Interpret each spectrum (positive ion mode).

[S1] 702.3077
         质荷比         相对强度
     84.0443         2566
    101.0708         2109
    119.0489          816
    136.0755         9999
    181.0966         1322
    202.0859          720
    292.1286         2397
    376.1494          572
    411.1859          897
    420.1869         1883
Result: Ion C32H44N7O11+, likely [M+H]+ of C32H43N7O11; structure open. Likely class: Polypeptides. (p = 0.96). RT = 3.2 min.
Candidates for C32H43N7O11 [M+H]+, with the chance of each: CC(O)C(NC(=O)C(Cc1ccc(O)cc1)NC(=O)C(CCC(N)=O)NC(=O)C(CCC(N)=O)NC(=O)C(N)Cc1ccc(O)cc1)C(=O)O (in silico) (22%); other (78%)
Peaks: m/z 202.0859 C12H12NO2+; m/z 181.0966 C9H13N2O2+; m/z 136.0755 C8H10NO+; m/z 119.0489 C8H7O+; m/z 101.0708 C4H9N2O+; m/z 84.0443 C4H6NO+

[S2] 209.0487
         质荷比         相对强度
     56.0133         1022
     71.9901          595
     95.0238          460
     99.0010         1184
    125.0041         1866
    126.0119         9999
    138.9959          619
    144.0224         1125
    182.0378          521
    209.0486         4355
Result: Ion formula C8H9N4OS+; adduct and structure open. (p = 0.99). RT = 3.4 min.
Peaks: m/z 209.0486 C8H9N4OS+ (precursor); m/z 182.0378 C7H8N3OS+; m/z 144.0224 C4H6N3OS+; m/z 138.9959 C5H3N2OS+; m/z 126.0119 C4H4N3S+; m/z 125.0041 C4H3N3S+•; m/z 99.0010 C3H3N2S+; m/z 95.0238 C4H3N2O+; m/z 71.9901 C2H2NS+; m/z 56.0133 C2H2NO+

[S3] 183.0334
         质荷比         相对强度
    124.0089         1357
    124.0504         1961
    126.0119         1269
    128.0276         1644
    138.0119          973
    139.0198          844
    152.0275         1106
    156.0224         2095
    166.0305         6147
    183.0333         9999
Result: Ion formula C6H7N4OS+; adduct and structure open. (p = 1.00). RT = 3.4 min.
Peaks: m/z 183.0333 C6H7N4OS+ (precursor); m/z 166.0305 C6H6N4S+•; m/z 156.0224 C5H6N3OS+; m/z 139.0198 C5H5N3S+•; m/z 138.0119 C5H4N3S+; m/z 128.0276 C4H6N3S+; m/z 126.0119 C4H4N3S+; m/z 124.0504 C5H6N3O+; m/z 124.0089 C5H4N2S+•

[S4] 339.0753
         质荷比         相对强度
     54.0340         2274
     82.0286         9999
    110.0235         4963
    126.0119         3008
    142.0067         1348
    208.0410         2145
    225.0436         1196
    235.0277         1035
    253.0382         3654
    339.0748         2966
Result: Ion formula C13H15N4O5S+; adduct and structure open. Another ion of the same compound would help confirm this. (p = 0.91). RT = 3.5 min.
Peaks: m/z 339.0748 C13H15N4O5S+ (precursor); m/z 253.0382 C9H9N4O3S+; m/z 235.0277 C9H7N4O2S+; m/z 225.0436 C8H9N4O2S+; m/z 142.0067 C4H4N3OS+; m/z 126.0119 C4H4N3S+; m/z 110.0235 C5H4NO2+; m/z 82.0286 C4H4NO+; m/z 54.0340 C3H4N+

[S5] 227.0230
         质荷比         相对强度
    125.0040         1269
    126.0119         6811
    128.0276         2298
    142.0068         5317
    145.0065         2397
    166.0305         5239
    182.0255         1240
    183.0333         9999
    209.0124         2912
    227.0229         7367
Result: Ion formula C7H7N4O3S+; adduct and structure open. (p = 0.99). RT = 3.5 min.
Peaks: m/z 227.0229 C7H7N4O3S+ (precursor); m/z 209.0124 C7H5N4O2S+; m/z 183.0333 C6H7N4OS+; m/z 182.0255 C6H6N4OS+•; m/z 166.0305 C6H6N4S+•; m/z 145.0065 C4H5N2O2S+; m/z 142.0068 C4H4N3OS+; m/z 128.0276 C4H6N3S+; m/z 126.0119 C4H4N3S+; m/z 125.0040 C4H3N3S+•

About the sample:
Source: Homo sapiens
Instrument: Q Exactive
Clinical group: cystic fibrosis
Treatment: before Trikafta
Title: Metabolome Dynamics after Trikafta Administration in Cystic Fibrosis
